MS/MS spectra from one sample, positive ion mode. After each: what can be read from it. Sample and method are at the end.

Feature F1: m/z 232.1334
> 134.0966:100% (C9H12N+ (loss of C5H6O2))
> 204.1387:9% (C13H18NO+ (loss of CO))
> 232.1335:4% (precursor)
> 119.0733:4%
Annotation?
The ion is C14H18NO2+. Collision energy 27.5.
Possible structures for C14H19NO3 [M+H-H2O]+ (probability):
- 2-[methyl(2-methylpropanoyl)amino]-3-phenylpropanoic acid, CC(C)C(=O)N(C)C(Cc1ccccc1)C(=O)O, p=0.13
- 2-[butanoyl(methyl)amino]-3-phenylpropanoic acid, CCCC(=O)N(C)C(Cc1ccccc1)C(=O)O, p=0.05
- none of these, p=0.82

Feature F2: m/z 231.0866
> 81.0706:100% (C6H9+)
> 127.0757:68% (C7H11O2+)
> 109.0652:58% (C7H9O+)
> 87.0083:39% (C3H3O3+)
> 55.0551:38% (C4H7+)
> 79.0550:25% (C6H7+)
> 145.0860:20% (C7H13O3+ (loss of C3H2O3))
> 83.0863:16% (C6H11+)
> 83.0498:14% (C5H7O+)
> 231.0862:11% (precursor)
> 85.0655:11% (C5H9O+)
> 99.0810:10% (C6H11O+)
> 69.0344:9% (C4H5O+)
> 71.0500:8% (C4H7O+)
> 72.0816:6%
> 117.0916:5% (C6H13O2+)
> 67.0552:4% (C5H7+)
> 105.0189:4%
> 71.0865:4%
> 86.0973:3%
Annotation?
The ion is C10H15O6+. Collision energy 27.5.

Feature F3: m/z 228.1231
> 165.0912:100% (C10H13O2+ (loss of CH5NO2))
> 69.0343:45% (C4H5O+)
> 123.0807:15% (C8H11O+)
> 147.0805:14% (C10H11O+ (loss of CH7NO3))
> 119.0858:12% (C9H11+)
> 123.0444:10% (C7H7O2+)
> 192.1022:9% (C11H14NO2+ (loss of 2 H2O))
> 164.1071:9% (C10H14NO+ (loss of CH2O2 + H2O))
> 105.0703:8% (C8H9+)
> 93.0705:7% (C7H9+)
> 95.0861:7% (C7H11+)
> 98.9759:6%
> 91.0549:6% (C7H7+)
> 136.0757:6% (C8H10NO+ (loss of C3H8O3))
> 162.0438:5%
> 171.0493:5%
> 95.0497:4% (C6H7O+)
> 67.0551:4% (C5H7+)
> 210.1118:4%
> 137.0596:4%
> 97.0290:4%
> 79.0549:4%
> 109.1014:4%
> 121.0652:3%
> 137.0961:3%
Identity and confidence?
The ion is C11H18NO4+. Collision energy 27.5.

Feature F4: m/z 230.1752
> 230.1752:100% (precursor)
> 98.0970:62% (C6H12N+)
> 140.1435:41% (C9H18N+ (loss of C3H6O3))
> 67.0551:9% (C5H7+)
> 84.0814:6% (C5H10N+)
> 70.0660:5% (C4H8N+)
> 109.1017:3% (C8H13+)
> 158.1537:2%
What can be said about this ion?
Ion C12H24NO3+, likely [M+H]+ of C12H23NO3; structure open. Collision energy 27.5.

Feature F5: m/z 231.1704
> 72.0816:100% (C4H10N+)
> 55.0551:11% (C4H7+)
> 86.0971:5% (C5H12N+)
> 231.1705:4% (precursor)
> 132.1021:4% (C6H14NO2+ (loss of C5H9NO))
What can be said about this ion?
Ion C11H23N2O3+, likely [M+H]+ of C11H22N2O3; structure open. Collision energy 27.5.
Possible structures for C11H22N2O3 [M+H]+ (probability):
- Valylleucine, CC(C)CC(NC(=O)C(N)C(C)C)C(=O)O, p=0.08
- ValylIsoleucine, CCC(C)C(NC(=O)C(N)C(C)C)C(=O)O, p=0.05
- none of these, p=0.87

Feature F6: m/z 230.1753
> 230.1752:100% (precursor)
> 98.0969:73% (C6H12N+)
> 140.1434:49% (C9H18N+ (loss of C3H6O3))
> 67.0551:9% (C5H7+)
> 84.0814:6% (C5H10N+)
> 70.0660:5% (C4H8N+)
> 86.0971:3%
> 109.1016:3%
> 158.1540:2%
What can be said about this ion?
Ion C12H24NO3+, likely [M+H]+ of C12H23NO3; structure open. Collision energy 27.5.

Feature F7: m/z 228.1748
> 228.1747:100% (precursor)
> 212.1434:25% (C15H18N+ (loss of CH4))
> 193.0861:6%
> 213.1511:4% (C15H19N+•)
> 165.0912:4%
> 67.0187:2%
> 183.1014:2%
> 171.1042:2%
> 198.1279:2% (C14H16N+ (loss of C2H6))
> 98.0969:1% (C6H12N+)
> 156.0809:1%
> 184.1117:1%
> 185.1194:1%
> 84.0812:1%
Annotation?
Ion C16H22N+, likely [M+H]+ of C16H21N; structure open. Collision energy 27.5.

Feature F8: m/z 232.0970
> 232.0970:100% (precursor)
> 122.0604:25% (C7H8NO+)
> 186.0915:17% (C12H12NO+ (loss of CH2O2))
> 146.0601:12% (C9H8NO+ (loss of C4H6O2))
> 148.0759:8% (C9H10NO+ (loss of C4H4O2))
> 134.0965:5% (C9H12N+ (loss of C4H2O3))
> 121.0650:5% (C8H9O+)
> 106.0658:4% (C7H8N+)
> 168.0809:4% (C12H10N+ (loss of CH2O2 + H2O))
> 176.1066:3% (C11H14NO+ (loss of C2O2))
> 188.1068:3% (C12H14NO+ (loss of CO2))
> 176.0704:3% (C10H10NO2+ (loss of C3H4O))
> 158.0965:3% (C11H12N+ (loss of C2H2O3))
> 70.0660:2% (C4H8N+)
> 88.0765:2%
> 91.0548:2% (C7H7+)
> 174.0918:2% (C11H12NO+ (loss of C2H2O2))
> 105.0703:2% (C8H9+)
> 173.1329:2%
> 145.1010:2% (C11H13+ (loss of C2HNO3))
> 93.0703:1% (C7H9+)
> 106.0866:1%
> 137.0596:1% (C8H9O2+ (loss of C5H5NO))
> 94.0657:1% (C6H8N+)
> 140.1433:1%
> 84.0815:1% (C5H10N+)
> 141.0697:1% (C11H9+ (loss of C2H5NO3))
> 81.0705:1% (C6H9+)
> 131.0854:1% (C10H11+)
> 134.0602:1% (C8H8NO+ (loss of C5H6O2))
> 174.1278:1%
> 214.0866:1% (C13H12NO2+ (loss of H2O))
> 120.0810:1%
> 135.1044:1%
> 204.1026:1%
> 214.2168:1%
What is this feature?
Ion C13H14NO3+, likely [M+H]+ of C13H13NO3; structure open. Collision energy 27.5.

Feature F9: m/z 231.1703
> 72.0816:100% (C4H10N+)
> 55.0551:9% (C4H7+)
> 86.0971:5% (C5H12N+)
> 231.1704:5% (precursor)
> 132.1020:4% (C6H14NO2+ (loss of C5H9NO))
Annotation?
Ion C11H23N2O3+, likely [M+H]+ of C11H22N2O3; structure open. Collision energy 27.5.
Possible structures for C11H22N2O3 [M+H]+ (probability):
- Valylleucine, CC(C)CC(NC(=O)C(N)C(C)C)C(=O)O, p=0.08
- ValylIsoleucine, CCC(C)C(NC(=O)C(N)C(C)C)C(=O)O, p=0.05
- none of these, p=0.87

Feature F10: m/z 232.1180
> 232.1180:100% (precursor)
> 98.0606:55% (C5H8NO+)
> 142.0864:53% (C7H12NO2+ (loss of C3H6O3))
> 188.0918:51% (C8H14NO4+ (loss of C2H4O))
> 97.0290:42% (C5H5O2+)
> 124.0760:34% (C7H10NO+)
> 69.0343:17% (C4H5O+)
> 115.0394:17% (C5H7O3+)
> 74.0608:15% (C3H8NO+)
> 86.0971:14% (C5H12N+)
> 133.0496:13% (C5H9O4+ (loss of C5H9NO))
> 85.0291:12% (C4H5O2+)
> 114.0553:11% (C5H8NO2+)
> 87.1004:11%
> 87.0447:10% (C4H7O2+)
> 84.0451:7% (C4H6NO+)
> 57.0344:7% (C3H5O+)
> 61.0293:6% (C2H5O2+)
> 70.0660:5% (C4H8N+)
> 147.0441:5% (C9H7O2+ (loss of CH11NO3))
> 96.0451:5% (C5H6NO+)
> 91.0396:4% (C3H7O3+)
> 84.0815:4% (C5H10N+)
> 55.0552:3% (C4H7+)
> 152.0708:3% (C8H10NO2+ (loss of C2H8O3))
> 72.0815:3% (C4H10N+)
> 132.0659:3% (C5H10NO3+)
> 75.0448:3% (C3H7O2+)
> 56.0503:2% (C3H6N+)
> 100.0761:2% (C5H10NO+)
> 102.0557:2% (C4H8NO2+)
> 57.0706:2%
> 73.0655:2%
> 73.0848:2%
> 68.0502:2%
> 82.0294:2%
Best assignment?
The ion is C10H18NO5+. Collision energy 27.5.

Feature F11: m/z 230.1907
> 230.1904:100% (precursor)
> 200.1435:34% (C14H18N+ (loss of C2H6))
> 119.0859:15% (C9H11+)
> 70.0660:14% (C4H8N+)
> 201.1512:7% (C14H19N+•)
> 212.1435:4%
> 84.0815:3% (C5H10N+)
> 95.0861:3% (C7H11+)
> 67.0551:2% (C5H7+)
> 91.0547:2% (C7H7+)
> 81.0706:2% (C6H9+)
> 173.1199:2%
> 98.9759:2%
> 105.0704:1% (C8H9+)
> 186.1273:1%
> 56.9657:1%
> 202.1590:1% (C14H20N+ (loss of C2H4))
> 109.1018:1%
> 93.0704:1%
Annotation?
The ion is C16H24N+. Collision energy 27.5.

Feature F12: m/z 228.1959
> 84.0815:100% (C5H10N+)
> 126.1280:84% (C8H16N+)
> 228.1960:74% (precursor)
> 57.0708:8% (C4H9+)
> 144.1385:6% (C8H18NO+ (loss of C5H8O))
> 67.0551:6% (C5H7+)
> 98.0969:5% (C6H12N+)
What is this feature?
Ion C13H26NO2+, likely [M+H]+ of C13H25NO2; structure open. Collision energy 27.5.

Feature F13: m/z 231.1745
> 231.1745:100% (precursor)
> 213.1640:46% (C16H21+ (loss of H2O))
> 157.1015:41% (C12H13+ (loss of C4H10O))
> 105.0704:39% (C8H9+)
> 119.0859:37% (C9H11+)
> 93.0705:28% (C7H9+)
> 145.1014:27% (C11H13+ (loss of C5H10O))
> 107.0860:27% (C8H11+)
> 121.1016:25% (C9H13+)
> 171.1171:25% (C13H15+ (loss of C3H8O))
> 81.0707:25% (C6H9+)
> 133.1014:24% (C10H13+ (loss of C6H10O))
> 109.1016:24% (C8H13+)
> 95.0862:23% (C7H11+)
> 147.1171:19% (C11H15+ (loss of C5H8O))
> 143.0854:19% (C11H11+ (loss of C5H12O))
> 121.0651:18% (C8H9O+)
> 67.0552:17% (C5H7+)
> 91.0548:17% (C7H7+)
> 69.0708:16% (C5H9+)
> 175.1121:15% (C12H15O+ (loss of C4H8))
> 185.1331:15% (C14H17+ (loss of C2H6O))
> 135.1166:12% (C10H15+ (loss of C6H8O))
> 69.9080:11%
> 147.0801:11% (C10H11O+ (loss of C6H12))
> 131.0855:11% (C10H11+)
> 55.0552:10% (C4H7+)
> 173.1328:10% (C13H17+ (loss of C3H6O))
> 161.0963:10% (C11H13O+ (loss of C5H10))
> 109.0654:10% (C7H9O+)
> 79.0549:9% (C6H7+)
> 161.1325:9% (C12H17+ (loss of C4H6O))
> 123.0806:9% (C8H11O+)
> 95.0497:9% (C6H7O+)
> 159.1172:9% (C12H15+ (loss of C4H8O))
> 142.0778:9%
What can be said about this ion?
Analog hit: 2-Methyl-6-methylidene-9-propan-2-yl-11-oxatricyclo[6.2.1.01,5]undecan-8-ol | C=C1CC2(O)OC3(CC2C(C)C)C(C)CCC13 | [M+H-H2O]+ | delta +12.0000 | +C. That gives C16H23O+. The scaffold is a hypothesis. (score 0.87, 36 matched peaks). Collision energy 27.5.

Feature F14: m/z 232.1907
> 214.1802:100% (C12H24NO2+ (loss of H2O))
> 232.1908:59% (precursor)
> 95.0861:32% (C7H11+)
> 81.0706:29% (C6H9+)
> 161.1326:22% (C12H17+ (loss of H9NO3))
> 69.0707:17% (C5H9+)
> 55.0551:16% (C4H7+)
> 83.0862:14% (C6H11+)
> 196.1696:13% (C12H22NO+ (loss of 2 H2O))
> 67.0551:11% (C5H7+)
> 119.0858:10% (C9H11+)
> 179.1434:9% (C12H19O+ (loss of 2 H2O + NH3))
> 133.1012:7% (C10H13+ (loss of C2H13NO3))
> 105.0703:7% (C8H9+)
> 70.0659:6% (C4H8N+)
> 84.0815:6% (C5H10N+)
> 97.0653:6% (C6H9O+)
> 93.0703:6% (C7H9+)
> 137.1325:6% (C10H17+ (loss of C2H9NO3))
> 91.0547:5% (C7H7+)
> 97.1016:5% (C7H13+)
> 197.1537:5% (C12H21O2+ (loss of H2O + NH3))
> 79.0551:4% (C6H7+)
> 85.0654:4% (C5H9O+)
> 135.1171:4% (C10H15+ (loss of C2H11NO3))
> 71.0500:4%
> 123.0802:3%
Which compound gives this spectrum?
The ion is C12H26NO3+. Collision energy 27.5.

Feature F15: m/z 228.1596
> 152.1071:100% (C9H14NO+ (loss of C3H8O2))
> 109.0652:69% (C7H9O+)
> 196.1334:52% (C11H18NO2+ (loss of CH4O))
> 151.1119:36% (C10H15O+ (loss of C2H7NO2))
> 153.0912:28% (C9H13O2+ (loss of C3H9NO))
> 93.0705:28% (C7H9+)
> 120.0811:27% (C8H10N+)
> 105.0704:23% (C8H9+)
> 81.0706:22% (C6H9+)
> 91.0548:22% (C7H7+)
> 178.1230:20% (C11H16NO+ (loss of CH6O2))
> 71.0500:16% (C4H7O+)
> 123.1170:14% (C9H15+)
> 161.0963:14% (C11H13O+ (loss of CH9NO2))
> 107.0862:12% (C8H11+)
> 133.1013:12% (C10H13+ (loss of C2H9NO3))
> 109.1016:11% (C8H13+)
> 110.0603:11% (C6H8NO+)
> 123.0805:10% (C8H11O+)
> 98.0606:10% (C5H8NO+)
> 67.0550:9% (C5H7+)
> 179.1068:8% (C11H15O2+ (loss of CH7NO))
> 135.1171:7% (C10H15+ (loss of C2H7NO3))
> 135.0803:6% (C9H11O+ (loss of C3H11NO2))
> 95.0499:6% (C6H7O+)
> 123.0681:6%
> 79.0548:5% (C6H7+)
> 113.0965:5% (C7H13O+)
> 228.1592:4% (precursor)
> 133.0647:4% (C9H9O+ (loss of C3H13NO2))
> 55.0550:4% (C4H7+)
> 121.0649:4%
> 168.1387:4%
Annotation?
The ion is C12H22NO3+. Collision energy 27.5.

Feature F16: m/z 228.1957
> 228.1959:100% (precursor)
> 98.0970:82% (C6H12N+)
> 140.1435:46% (C9H18N+ (loss of C4H8O2))
> 67.0551:9% (C5H7+)
> 70.0660:5% (C4H8N+)
> 84.0814:5% (C5H10N+)
> 109.1017:3%
Best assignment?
Ion C13H26NO2+, likely [M+H]+ of C13H25NO2; structure open. Collision energy 27.5.
Possible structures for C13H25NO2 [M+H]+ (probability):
- CCCC(=O)OC(C)CC1CCCCN1C (in silico), p=0.21
- none of these, p=0.79

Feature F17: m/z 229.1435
> 229.1430:100% (precursor)
> 147.1169:73% (C11H15+ (loss of CH6O4))
> 81.0706:48% (C6H9+)
> 165.1275:34% (C11H17O+ (loss of CH2O2 + H2O))
> 67.0551:29% (C5H7+)
> 105.0703:28% (C8H9+)
> 119.0859:26% (C9H11+)
> 91.0548:22% (C7H7+)
> 123.1171:21% (C9H15+)
> 175.1118:18% (C12H15O+ (loss of 3 H2O))
> 121.1015:18% (C9H13+)
> 157.1013:17% (C12H13+ (loss of H8O4))
> 109.1015:15% (C8H13+)
> 79.0549:12% (C6H7+)
> 93.0705:11% (C7H9+)
> 95.0861:10% (C7H11+)
> 97.0654:10% (C6H9O+)
> 107.0859:10% (C8H11+)
> 69.0707:9% (C5H9+)
> 109.0653:8% (C7H9O+)
> 193.1228:8% (C12H17O2+ (loss of 2 H2O))
> 133.1013:8% (C10H13+ (loss of C2H8O4))
> 83.0862:7% (C6H11+)
> 55.0550:7% (C4H7+)
> 55.0187:6% (C3H3O+)
> 131.0859:6% (C10H11+ (loss of C2H10O4))
> 129.0702:6% (C10H9+)
> 95.0496:5% (C6H7O+)
> 83.0497:4% (C5H7O+)
> 173.1170:4%
> 211.1310:4%
> 69.9358:4%
> 85.0653:4% (C5H9O+)
> 99.0807:3% (C6H11O+)
> 145.1009:3%
> 123.0804:3% (C8H11O+)
What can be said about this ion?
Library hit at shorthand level: FA 12:2;O2 | C12H20O4 | [M+H]+. Only the carbons, unsaturation and extra oxygens of the chain are known. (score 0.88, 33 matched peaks). Collision energy 27.5.

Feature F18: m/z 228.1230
> 210.1125:100% (C11H16NO3+ (loss of H2O))
> 111.0319:95%
> 165.0911:54% (C10H13O2+ (loss of CH5NO2))
> 193.0861:31% (C11H13O3+ (loss of H2O + NH3))
> 228.1231:25% (precursor)
> 67.0551:18% (C5H7+)
> 119.0859:14% (C9H11+)
> 93.0705:14% (C7H9+)
> 109.1015:13% (C8H13+)
> 83.0372:11%
> 121.1015:11% (C9H13+)
> 79.0549:10% (C6H7+)
> 137.0962:9% (C9H13O+ (loss of C2H5NO3))
> 164.1071:8% (C10H14NO+ (loss of CH2O2 + H2O))
> 81.0706:8% (C6H9+)
> 91.0548:7% (C7H7+)
> 57.0708:7% (C4H9+)
> 95.0496:7% (C6H7O+)
> 128.0346:7%
> 95.0861:6% (C7H11+)
> 57.0217:6%
> 88.0763:6%
> 123.0446:6% (C7H7O2+)
> 147.0805:6% (C10H11O+ (loss of CH7NO3))
> 70.0659:5%
> 55.0551:5% (C4H7+)
> 102.0917:5%
> 211.0968:5% (C11H15O4+ (loss of NH3))
> 149.0963:5% (C10H13O+ (loss of CH5NO3))
> 175.0751:5% (C11H11O2+ (loss of 2 H2O + NH3))
> 82.0295:4%
> 105.0702:4%
> 98.0970:4%
> 83.0134:3%
> 69.0708:3%
> 107.0861:3%
Which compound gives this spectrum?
The ion is C11H18NO4+. Collision energy 27.5.

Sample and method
Species named by the depositors: Sedum alfredii
Mass spectrometer: Q Exactive
Title: Reference metabolome of Sedum alfredii, several tissues, redundant spectra removed
